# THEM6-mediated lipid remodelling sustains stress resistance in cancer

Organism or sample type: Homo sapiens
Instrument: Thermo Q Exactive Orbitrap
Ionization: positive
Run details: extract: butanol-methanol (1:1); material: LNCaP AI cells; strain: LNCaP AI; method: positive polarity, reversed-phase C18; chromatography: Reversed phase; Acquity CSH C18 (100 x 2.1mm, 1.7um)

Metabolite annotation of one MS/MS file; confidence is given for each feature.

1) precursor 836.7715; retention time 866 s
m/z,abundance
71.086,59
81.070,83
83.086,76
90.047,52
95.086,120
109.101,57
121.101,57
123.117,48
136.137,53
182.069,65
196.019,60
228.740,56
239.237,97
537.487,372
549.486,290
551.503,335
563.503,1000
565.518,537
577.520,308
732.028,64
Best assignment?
[M+NH4]+ of TG 49:1, C52H98O6 (rule-based lipid annotation).
Fragment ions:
- m/z 71.086 C5H11+
- m/z 81.070 C6H9+
- m/z 83.086 C6H11+
- m/z 95.086 C7H11+
- m/z 109.101 C8H13+
- m/z 121.101 C9H13+
- m/z 123.117 C9H15+
- m/z 239.237 C16H31O+
- m/z 537.487 C34H65O4+
- m/z 549.486 C35H65O4+
- m/z 551.503 C35H67O4+
- m/z 563.503 C36H67O4+
- m/z 565.518 C36H69O4+
- m/z 577.520 C37H69O4+

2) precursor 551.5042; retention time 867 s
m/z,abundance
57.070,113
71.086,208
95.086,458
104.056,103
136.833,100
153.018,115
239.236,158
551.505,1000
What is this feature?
The ion is C35H67O4+. Class: Glycerolipids. Estimated probability 0.97.
Fragment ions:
- m/z 57.070 C4H9+
- m/z 71.086 C5H11+
- m/z 95.086 C7H11+
- m/z 239.236 C16H31O+
- m/z 551.505 C35H67O4+ precursor

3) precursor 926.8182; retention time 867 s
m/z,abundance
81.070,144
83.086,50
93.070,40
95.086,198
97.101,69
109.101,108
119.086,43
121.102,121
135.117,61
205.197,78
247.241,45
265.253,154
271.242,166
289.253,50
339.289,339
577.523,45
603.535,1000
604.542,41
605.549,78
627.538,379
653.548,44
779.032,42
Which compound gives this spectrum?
Level 3: TG 56:5 | C59H104O6 | [M+NH4]+. Only the total of carbons and double bonds is known.
Fragment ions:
- m/z 81.070 C6H9+
- m/z 83.086 C6H11+
- m/z 93.070 C7H9+
- m/z 95.086 C7H11+
- m/z 97.101 C7H13+
- m/z 109.101 C8H13+
- m/z 119.086 C9H11+
- m/z 121.102 C9H13+
- m/z 135.117 C10H15+
- m/z 247.241 C18H31+
- m/z 265.253 C18H33O+
- m/z 271.242 C20H31+
- m/z 289.253 C20H33O+
- m/z 339.289 C21H39O3+
- m/z 603.535 C39H71O4+
- m/z 605.549 C39H73O4+
- m/z 627.538 C41H71O4+

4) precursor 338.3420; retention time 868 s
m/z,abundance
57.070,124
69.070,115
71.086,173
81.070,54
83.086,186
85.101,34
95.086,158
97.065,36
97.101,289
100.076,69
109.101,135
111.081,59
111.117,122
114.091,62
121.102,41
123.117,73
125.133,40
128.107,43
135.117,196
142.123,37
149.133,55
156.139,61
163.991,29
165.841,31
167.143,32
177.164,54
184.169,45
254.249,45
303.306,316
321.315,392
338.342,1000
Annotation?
[M+H]+ of FA 22:1 amide, C22H43NO; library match, given at the level the spectrum supports. Compound class: fatty acid amide.
Fragment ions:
- m/z 57.070 C4H9+
- m/z 69.070 C5H9+
- m/z 71.086 C5H11+
- m/z 81.070 C6H9+
- m/z 83.086 C6H11+
- m/z 85.101 C6H13+
- m/z 95.086 C7H11+
- m/z 97.065 C6H9O+
- m/z 97.101 C7H13+
- m/z 100.076 C5H10NO+
- m/z 109.101 C8H13+
- m/z 111.081 C7H11O+
- m/z 111.117 C8H15+
- m/z 114.091 C6H12NO+
- m/z 121.102 C9H13+
- m/z 123.117 C9H15+
- m/z 125.133 C9H17+
- m/z 128.107 C7H14NO+
- m/z 135.117 C10H15+
- m/z 142.123 C8H16NO+ (loss of C14H28)
- m/z 149.133 C11H17+ (loss of C11H27NO)
- m/z 156.139 C9H18NO+ (loss of C13H26)
- m/z 167.143 C11H19O+ (loss of C11H25N)
- m/z 177.164 C13H21+ (loss of C9H23NO)
- m/z 184.169 C11H22NO+ (loss of C11H22)
- m/z 254.249 C16H32NO+ (loss of C6H12)
- m/z 303.306 C22H39+ (loss of H2O + NH3)
- m/z 321.315 C22H41O+ (loss of NH3)
- m/z 338.342 C22H44NO+ precursor

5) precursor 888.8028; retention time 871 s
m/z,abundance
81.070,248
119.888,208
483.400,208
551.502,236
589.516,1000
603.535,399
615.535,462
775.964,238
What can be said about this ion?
triacylglycerol; TG 53:3; C56H102O6; [M+NH4]+.
Fragment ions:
- m/z 81.070 C6H9+
- m/z 483.400 C36H51+
- m/z 551.502 C35H67O4+
- m/z 603.535 C39H71O4+
- m/z 615.535 C40H71O4+

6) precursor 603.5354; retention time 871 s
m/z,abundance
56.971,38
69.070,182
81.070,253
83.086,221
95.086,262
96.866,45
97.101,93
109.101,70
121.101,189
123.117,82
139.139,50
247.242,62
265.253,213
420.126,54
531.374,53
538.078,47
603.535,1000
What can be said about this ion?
The ion is C39H71O4+. Class: Glycerolipids. Estimated probability 1.00. Possibly an in-source product of 3.
Fragment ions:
- m/z 69.070 C5H9+
- m/z 81.070 C6H9+
- m/z 83.086 C6H11+
- m/z 95.086 C7H11+
- m/z 97.101 C7H13+
- m/z 109.101 C8H13+
- m/z 121.101 C9H13+
- m/z 123.117 C9H15+
- m/z 247.242 C18H31+
- m/z 265.253 C18H33O+
- m/z 603.535 C39H71O4+ precursor

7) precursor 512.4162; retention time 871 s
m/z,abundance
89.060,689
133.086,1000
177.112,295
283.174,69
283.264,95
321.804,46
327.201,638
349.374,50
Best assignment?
Likely formula C26H54O8 ([M+NH4]+, ion C26H58NO8+). Class: Organooxygen compounds. Estimated probability 0.95.
Fragment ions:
- m/z 89.060 C4H9O2+
- m/z 133.086 C6H13O3+
- m/z 177.112 C8H17O4+
- m/z 283.174 C12H27O7+
- m/z 327.201 C14H31O8+ (loss of C12H27N)
Chance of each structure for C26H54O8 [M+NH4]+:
- Dodecylheptaglycol, CCCCCCCCCCCCOCCOCCOCCOCCOCCOCCOCCO, p=30%
- CCCCCCCCCCC(C)OCCOCCOCCOCCOCCOCCOCCO (in silico), p=5%
- not listed, p=65%

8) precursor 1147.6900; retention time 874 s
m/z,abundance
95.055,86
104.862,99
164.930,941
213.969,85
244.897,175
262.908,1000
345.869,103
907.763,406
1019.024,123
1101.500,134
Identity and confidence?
No confident match or formula.

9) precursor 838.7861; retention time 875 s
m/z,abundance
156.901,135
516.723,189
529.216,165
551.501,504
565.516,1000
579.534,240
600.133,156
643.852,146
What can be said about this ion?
Lipid: TG 49:0 (C52H100O6, [M+NH4]+).
Fragment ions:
- m/z 579.534 C37H71O4+

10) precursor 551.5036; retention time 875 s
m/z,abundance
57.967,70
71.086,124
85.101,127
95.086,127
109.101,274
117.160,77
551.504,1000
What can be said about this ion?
The ion is C35H67O4+. Class: Glycerolipids. Estimated probability 0.99.
Fragment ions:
- m/z 71.086 C5H11+
- m/z 85.101 C6H13+
- m/z 95.086 C7H11+
- m/z 109.101 C8H13+
- m/z 551.504 C35H67O4+ precursor

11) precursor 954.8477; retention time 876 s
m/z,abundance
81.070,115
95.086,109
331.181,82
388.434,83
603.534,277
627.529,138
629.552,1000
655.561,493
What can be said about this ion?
Likely formula C61H108O6 ([M+NH4]+, ion C61H112NO6+). Class: Glycerolipids. Estimated probability 0.95.
Fragment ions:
- m/z 81.070 C6H9+
- m/z 95.086 C7H11+
- m/z 603.534 C39H71O4+
- m/z 629.552 C41H73O4+

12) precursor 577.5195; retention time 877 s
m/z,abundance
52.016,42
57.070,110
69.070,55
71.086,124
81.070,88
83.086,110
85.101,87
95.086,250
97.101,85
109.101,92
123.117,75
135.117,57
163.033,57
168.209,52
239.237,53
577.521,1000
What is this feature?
The ion is C37H69O4+. Class: Glycerolipids. Estimated probability 1.00.
Fragment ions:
- m/z 57.070 C4H9+
- m/z 69.070 C5H9+
- m/z 71.086 C5H11+
- m/z 81.070 C6H9+
- m/z 83.086 C6H11+
- m/z 85.101 C6H13+
- m/z 95.086 C7H11+
- m/z 97.101 C7H13+
- m/z 109.101 C8H13+
- m/z 123.117 C9H15+
- m/z 135.117 C10H15+
- m/z 239.237 C16H31O+
- m/z 577.521 C37H69O4+ precursor

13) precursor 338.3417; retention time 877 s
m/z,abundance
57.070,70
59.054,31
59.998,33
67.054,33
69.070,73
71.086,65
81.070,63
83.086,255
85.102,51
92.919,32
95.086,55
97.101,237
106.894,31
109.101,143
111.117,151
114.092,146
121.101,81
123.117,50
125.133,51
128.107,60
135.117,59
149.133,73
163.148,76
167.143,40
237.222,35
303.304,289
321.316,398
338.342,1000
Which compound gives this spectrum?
Likely formula C22H43NO ([M+H]+, ion C22H44NO+). Class: Fatty Acyls. Estimated probability 0.96.
Fragment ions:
- m/z 57.070 C4H9+
- m/z 67.054 C5H7+
- m/z 69.070 C5H9+
- m/z 71.086 C5H11+
- m/z 81.070 C6H9+
- m/z 83.086 C6H11+
- m/z 85.102 C6H13+
- m/z 95.086 C7H11+
- m/z 97.101 C7H13+
- m/z 109.101 C8H13+
- m/z 111.117 C8H15+
- m/z 114.092 C6H12NO+
- m/z 121.101 C9H13+
- m/z 123.117 C9H15+
- m/z 125.133 C9H17+
- m/z 128.107 C7H14NO+
- m/z 135.117 C10H15+
- m/z 149.133 C11H17+ (loss of C11H27NO)
- m/z 163.148 C12H19+ (loss of C10H25NO)
- m/z 167.143 C11H19O+ (loss of C11H25N)
- m/z 237.222 C16H29O+ (loss of C6H15N)
- m/z 303.304 C22H39+ (loss of H2O + NH3)
- m/z 321.316 C22H41O+ (loss of NH3)
- m/z 338.342 C22H44NO+ precursor

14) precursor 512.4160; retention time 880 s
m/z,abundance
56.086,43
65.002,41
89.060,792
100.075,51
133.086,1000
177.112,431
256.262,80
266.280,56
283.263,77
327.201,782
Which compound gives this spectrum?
Likely formula C26H54O8 ([M+NH4]+, ion C26H58NO8+). Class: Organooxygen compounds. Estimated probability 0.95.
Fragment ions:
- m/z 65.002 C4HO+
- m/z 89.060 C4H9O2+
- m/z 133.086 C6H13O3+
- m/z 177.112 C8H17O4+
- m/z 327.201 C14H31O8+ (loss of C12H27N)
Chance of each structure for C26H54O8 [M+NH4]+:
- Dodecylheptaglycol, CCCCCCCCCCCCOCCOCCOCCOCCOCCOCCOCCO, p=30%
- CCCCCCCCCCC(C)OCCOCCOCCOCCOCCOCCOCCO (in silico), p=5%
- not listed, p=65%

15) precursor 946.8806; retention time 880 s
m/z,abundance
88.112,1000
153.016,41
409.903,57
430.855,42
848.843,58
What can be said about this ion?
The ion is C60H116NO6+. Class: Glycerolipids. Estimated probability 0.91.
Fragment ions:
- m/z 848.843 C55H110NO4+ (loss of C5H6O2)

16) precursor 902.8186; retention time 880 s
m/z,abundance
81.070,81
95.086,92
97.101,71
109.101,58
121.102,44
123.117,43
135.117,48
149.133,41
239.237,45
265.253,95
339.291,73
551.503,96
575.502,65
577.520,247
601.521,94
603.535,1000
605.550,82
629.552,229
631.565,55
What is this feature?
Lipid: TG 54:3 (C57H104O6, [M+NH4]+). Only the total of carbons and double bonds is known.
Fragment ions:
- m/z 81.070 C6H9+
- m/z 95.086 C7H11+
- m/z 97.101 C7H13+
- m/z 109.101 C8H13+
- m/z 121.102 C9H13+
- m/z 123.117 C9H15+
- m/z 135.117 C10H15+
- m/z 149.133 C11H17+
- m/z 239.237 C16H31O+
- m/z 265.253 C18H33O+
- m/z 339.291 C21H39O3+
- m/z 551.503 C35H67O4+
- m/z 575.502 C37H67O4+
- m/z 577.520 C37H69O4+
- m/z 601.521 C39H69O4+
- m/z 603.535 C39H71O4+
- m/z 605.550 C39H73O4+
- m/z 629.552 C41H73O4+
- m/z 631.565 C41H75O4+

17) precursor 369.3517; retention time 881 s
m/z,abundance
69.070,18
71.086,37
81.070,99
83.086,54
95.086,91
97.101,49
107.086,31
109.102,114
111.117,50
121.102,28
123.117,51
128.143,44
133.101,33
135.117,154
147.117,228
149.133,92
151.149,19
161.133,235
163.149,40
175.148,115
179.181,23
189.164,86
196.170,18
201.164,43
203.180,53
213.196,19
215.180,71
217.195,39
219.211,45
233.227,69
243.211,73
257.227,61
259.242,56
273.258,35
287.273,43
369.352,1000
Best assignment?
The ion is C27H45+. Class: Steroids and steroid derivatives. Estimated probability 1.00.
Fragment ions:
- m/z 69.070 C5H9+
- m/z 71.086 C5H11+
- m/z 81.070 C6H9+
- m/z 83.086 C6H11+
- m/z 95.086 C7H11+
- m/z 97.101 C7H13+
- m/z 107.086 C8H11+
- m/z 109.102 C8H13+
- m/z 111.117 C8H15+
- m/z 121.102 C9H13+
- m/z 123.117 C9H15+
- m/z 133.101 C10H13+
- m/z 135.117 C10H15+
- m/z 147.117 C11H15+
- m/z 149.133 C11H17+
- m/z 151.149 C11H19+
- m/z 161.133 C12H17+
- m/z 163.149 C12H19+
- m/z 175.148 C13H19+ (loss of C14H26)
- m/z 189.164 C14H21+ (loss of C13H24)
- m/z 201.164 C15H21+ (loss of C12H24)
- m/z 203.180 C15H23+ (loss of C12H22)
- m/z 215.180 C16H23+ (loss of C11H22)
- m/z 217.195 C16H25+ (loss of C11H20)
- m/z 219.211 C16H27+ (loss of C11H18)
- m/z 233.227 C17H29+ (loss of C10H16)
- m/z 243.211 C18H27+ (loss of C9H18)
- m/z 257.227 C19H29+ (loss of C8H16)
- m/z 259.242 C19H31+ (loss of C8H14)
- m/z 273.258 C20H33+ (loss of C7H12)
- m/z 287.273 C21H35+ (loss of C6H10)
- m/z 369.352 C27H45+ precursor

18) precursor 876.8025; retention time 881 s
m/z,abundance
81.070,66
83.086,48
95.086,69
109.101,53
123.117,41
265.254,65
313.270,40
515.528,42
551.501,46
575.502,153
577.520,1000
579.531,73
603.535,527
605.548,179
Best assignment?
[M+NH4]+ of TG 52:2, C55H102O6 (rule-based lipid annotation). Only the total of carbons and double bonds is known.
Fragment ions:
- m/z 81.070 C6H9+
- m/z 83.086 C6H11+
- m/z 95.086 C7H11+
- m/z 109.101 C8H13+
- m/z 123.117 C9H15+
- m/z 575.502 C37H67O4+
- m/z 577.520 C37H69O4+
- m/z 603.535 C39H71O4+
